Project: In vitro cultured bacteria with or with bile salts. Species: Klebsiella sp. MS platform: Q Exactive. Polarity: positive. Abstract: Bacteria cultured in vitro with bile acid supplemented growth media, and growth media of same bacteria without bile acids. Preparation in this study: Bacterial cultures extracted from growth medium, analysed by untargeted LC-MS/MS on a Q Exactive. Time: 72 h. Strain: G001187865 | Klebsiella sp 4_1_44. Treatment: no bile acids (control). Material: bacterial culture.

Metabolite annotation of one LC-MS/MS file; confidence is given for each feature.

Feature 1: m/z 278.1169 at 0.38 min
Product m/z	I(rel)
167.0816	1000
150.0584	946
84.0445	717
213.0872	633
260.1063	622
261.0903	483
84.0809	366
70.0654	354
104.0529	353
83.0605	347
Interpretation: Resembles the [M+H]+ spectrum of PyroGlu-Met (CSCCC(NC(=O)C1CCC(=O)N1)C(=O)O, m/z 261.0904); the precursor differs by +H3N. That gives C10H20N3O4S+. The link is tentative.
Fragment ions: 84.0445 C4H6NO+; 84.0809 C5H10N+; 104.0529 C4H10NS+; 150.0584 C5H12NO2S+; 167.0816 C8H11N2O2+; 213.0872 C9H13N2O4+ (CH7NS lost); 260.1063 C10H18N3O3S+ (H2O lost); 261.0903 C10H17N2O4S+ (NH3 lost)

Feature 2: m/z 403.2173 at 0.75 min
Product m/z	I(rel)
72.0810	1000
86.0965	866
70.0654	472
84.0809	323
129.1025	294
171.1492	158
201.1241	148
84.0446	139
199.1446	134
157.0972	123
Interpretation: C17H31N4O7+; most likely C17H30N4O7 as [M+H]+. No structure assigned.
Fragment ions: 70.0654 C4H8N+; 72.0810 C4H10N+; 84.0446 C4H6NO+; 84.0809 C5H10N+; 86.0965 C5H12N+; 129.1025 C6H13N2O+; 157.0972 C7H13N2O2+; 171.1492 C9H19N2O+; 199.1446 C10H19N2O2+; 201.1241 C9H17N2O3+

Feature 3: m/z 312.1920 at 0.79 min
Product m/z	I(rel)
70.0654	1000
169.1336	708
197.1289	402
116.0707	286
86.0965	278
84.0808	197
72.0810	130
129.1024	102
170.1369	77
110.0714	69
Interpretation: C15H26N3O4+; most likely C15H25N3O4 as [M+H]+. No structure assigned.
Ranked candidates for C15H25N3O4 [M+H]+: 0.30 Pro-Val-Pro, CC(C)C(NC(=O)C1CCCN1)C(=O)N1CCCC1C(=O)O; 0.12 Val-pro-pro, CC(C)C(N)C(=O)N1CCCC1C(=O)N1CCCC1C(=O)O; 0.58 not listed
Fragment ions: 70.0654 C4H8N+; 72.0810 C4H10N+; 84.0808 C5H10N+; 86.0965 C5H12N+; 110.0714 C5H8N3+; 116.0707 C5H10NO2+; 129.1024 C6H13N2O+; 169.1336 C9H17N2O+; 197.1289 C10H17N2O2+

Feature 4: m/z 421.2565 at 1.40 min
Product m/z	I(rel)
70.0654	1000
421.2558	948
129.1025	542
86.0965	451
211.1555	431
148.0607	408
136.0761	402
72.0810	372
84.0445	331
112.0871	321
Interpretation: C20H33N6O4+; most likely C20H32N6O4 as [M+H]+. No structure assigned.
Ranked candidates for C20H32N6O4 [M+H]+: 0.49 Arg-Val-Phe, CC(C)C(NC(=O)C(N)CCCN=C(N)N)C(=O)NC(Cc1ccccc1)C(=O)O; 0.51 not listed
Fragment ions: 70.0654 C4H8N+; 72.0810 C4H10N+; 84.0445 C4H6NO+; 86.0965 C5H12N+; 112.0871 C5H10N3+; 129.1025 C6H13N2O+; 136.0761 C8H10NO+; 148.0607 C5H10NO4+; 211.1555 C10H19N4O+; 421.2558 precursor

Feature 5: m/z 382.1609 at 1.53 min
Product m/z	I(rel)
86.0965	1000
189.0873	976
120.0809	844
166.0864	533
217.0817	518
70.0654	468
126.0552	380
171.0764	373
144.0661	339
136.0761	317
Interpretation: C17H24N3O7+; most likely C17H23N3O7 as [M+H]+. No structure assigned.
Ranked candidates for C17H23N3O7 [M+H]+: 0.09 Asp-Thr-Phe, CC(O)C(NC(=O)C(N)CC(=O)O)C(=O)NC(Cc1ccccc1)C(=O)O; 0.07 Ser-Glu-Phe, NC(CO)C(=O)NC(CCC(=O)O)C(=O)NC(Cc1ccccc1)C(=O)O; 0.04 Glu-Ser-Phe, NC(CCC(=O)O)C(=O)NC(CO)C(=O)NC(Cc1ccccc1)C(=O)O; 0.80 not listed
Fragment ions: 70.0654 C4H8N+; 86.0965 C5H12N+; 120.0809 C8H10N+; 126.0552 C6H8NO2+; 136.0761 C8H10NO+; 144.0661 C6H10NO3+; 166.0864 C9H12NO2+; 171.0764 C7H11N2O3+; 189.0873 C7H13N2O4+; 217.0817 C8H13N2O5+

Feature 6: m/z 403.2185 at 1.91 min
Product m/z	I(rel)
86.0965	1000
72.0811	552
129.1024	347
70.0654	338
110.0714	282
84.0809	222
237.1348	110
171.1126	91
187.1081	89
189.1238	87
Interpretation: C17H31N4O7+; most likely C17H30N4O7 as [M+H]+. No structure assigned.
Fragment ions: 70.0654 C4H8N+; 72.0811 C4H10N+; 84.0809 C5H10N+; 86.0965 C5H12N+; 110.0714 C5H8N3+; 129.1024 C6H13N2O+; 171.1126 C8H15N2O2+; 187.1081 C8H15N2O3+; 189.1238 C8H17N2O3+; 237.1348 C11H17N4O2+

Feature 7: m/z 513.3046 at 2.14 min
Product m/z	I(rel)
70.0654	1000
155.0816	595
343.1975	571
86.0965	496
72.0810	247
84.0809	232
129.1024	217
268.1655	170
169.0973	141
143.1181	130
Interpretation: C23H41N6O7+; most likely C23H40N6O7 as [M+H]+. No structure assigned. Likely class: Polypeptides.
Fragment ions: 70.0654 C4H8N+; 72.0810 C4H10N+; 84.0809 C5H10N+; 86.0965 C5H12N+; 129.1024 C6H13N2O+; 143.1181 C7H15N2O+; 155.0816 C7H11N2O2+; 169.0973 C8H13N2O2+; 268.1655 C13H22N3O3+; 343.1975 C15H27N4O5+

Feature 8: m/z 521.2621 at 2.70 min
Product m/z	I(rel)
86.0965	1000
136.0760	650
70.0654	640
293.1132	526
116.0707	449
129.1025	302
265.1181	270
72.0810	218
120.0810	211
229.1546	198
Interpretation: C25H37N4O8+; most likely C25H36N4O8 as [M+H]+. No structure assigned. Likely class: Carboxylic acids and derivatives.
Ranked candidates for C25H36N4O8 [M+H]+: 0.08 CCC(C)C(NC(=O)C(CCC(=O)O)NC(=O)C(N)Cc1ccc(O)cc1)C(=O)N1CCCC1C(=O)O (in silico); 0.07 CC(C)CC(NC(=O)C(CCC(=O)O)NC(=O)C(N)Cc1ccc(O)cc1)C(=O)N1CCCC1C(=O)O (in silico); 0.85 not listed
Fragment ions: 70.0654 C4H8N+; 72.0810 C4H10N+; 86.0965 C5H12N+; 116.0707 C5H10NO2+; 120.0810 C8H10N+; 129.1025 C6H13N2O+; 136.0760 C8H10NO+; 229.1546 C11H21N2O3+; 265.1181 C13H17N2O4+; 293.1132 C14H17N2O5+

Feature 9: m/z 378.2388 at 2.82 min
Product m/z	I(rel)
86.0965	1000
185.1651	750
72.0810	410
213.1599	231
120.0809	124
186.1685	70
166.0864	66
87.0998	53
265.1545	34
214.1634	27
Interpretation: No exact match. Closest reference: Leucylvaline, CC(C)CC(N)C(=O)NC(C(=O)O)C(C)C ([M+H]+ 231.1703), shifted by +147.0684 (+C9H9NO). So [M+H]+ of C20H31N3O4. Treat the relationship as a lead only.
Fragment ions: 72.0810 C4H10N+; 86.0965 C5H12N+; 185.1651 C10H21N2O+; 265.1545 C14H21N2O3+

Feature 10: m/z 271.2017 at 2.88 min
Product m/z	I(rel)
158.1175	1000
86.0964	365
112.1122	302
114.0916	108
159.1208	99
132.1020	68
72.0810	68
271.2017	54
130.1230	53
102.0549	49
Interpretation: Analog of H-Ile-Pro-OH (CCC(C)C(N)C(=O)N1CCCC1C(=O)O); mass difference +42.0470, +C3H6. Ion C14H27N2O3+, neutral C14H26N2O3. The link is tentative.
Fragment ions: 72.0810 C4H10N+; 86.0964 C5H12N+; 112.1122 C7H14N+; 158.1175 C8H16NO2+; 271.2017 precursor

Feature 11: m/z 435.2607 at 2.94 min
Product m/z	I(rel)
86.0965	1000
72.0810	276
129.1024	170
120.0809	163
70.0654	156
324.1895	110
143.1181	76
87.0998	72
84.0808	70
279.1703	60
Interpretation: C22H35N4O5+; most likely C22H34N4O5 as [M+H]+. No structure assigned. Likely class: Polypeptides.
Ranked candidates for C22H34N4O5 [M+H]+: 0.14 CC(C)CC(NC(=O)CNC(=O)C(N)C(C)C)C(=O)NC(Cc1ccccc1)C(=O)O (in silico); 0.86 not listed
Fragment ions: 70.0654 C4H8N+; 72.0810 C4H10N+; 84.0808 C5H10N+; 86.0965 C5H12N+; 120.0809 C8H10N+; 129.1024 C6H13N2O+; 143.1181 C7H15N2O+; 279.1703 C15H23N2O3+

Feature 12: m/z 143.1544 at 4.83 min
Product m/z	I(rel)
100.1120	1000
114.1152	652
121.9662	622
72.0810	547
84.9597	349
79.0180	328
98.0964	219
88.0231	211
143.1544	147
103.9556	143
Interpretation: Ion formula C8H19N2+; adduct and structure open.
Fragment ions: 72.0810 C4H10N+ (C4H9N lost); 98.0964 C6H12N+ (C2H7N lost); 100.1120 C6H14N+ (C2H5N lost); 143.1544 precursor

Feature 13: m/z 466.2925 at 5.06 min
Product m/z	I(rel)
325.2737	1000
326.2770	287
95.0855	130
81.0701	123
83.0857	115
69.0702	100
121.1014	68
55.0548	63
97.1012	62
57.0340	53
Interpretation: Level 3: LPE 17:1 | C22H44NO7P | [M+H]+.
Fragment ions: 55.0548 C4H7+; 57.0340 C3H5O+; 69.0702 C5H9+; 81.0701 C6H9+; 83.0857 C6H11+; 95.0855 C7H11+; 97.1012 C7H13+; 121.1014 C9H13+; 325.2737 C20H37O3+
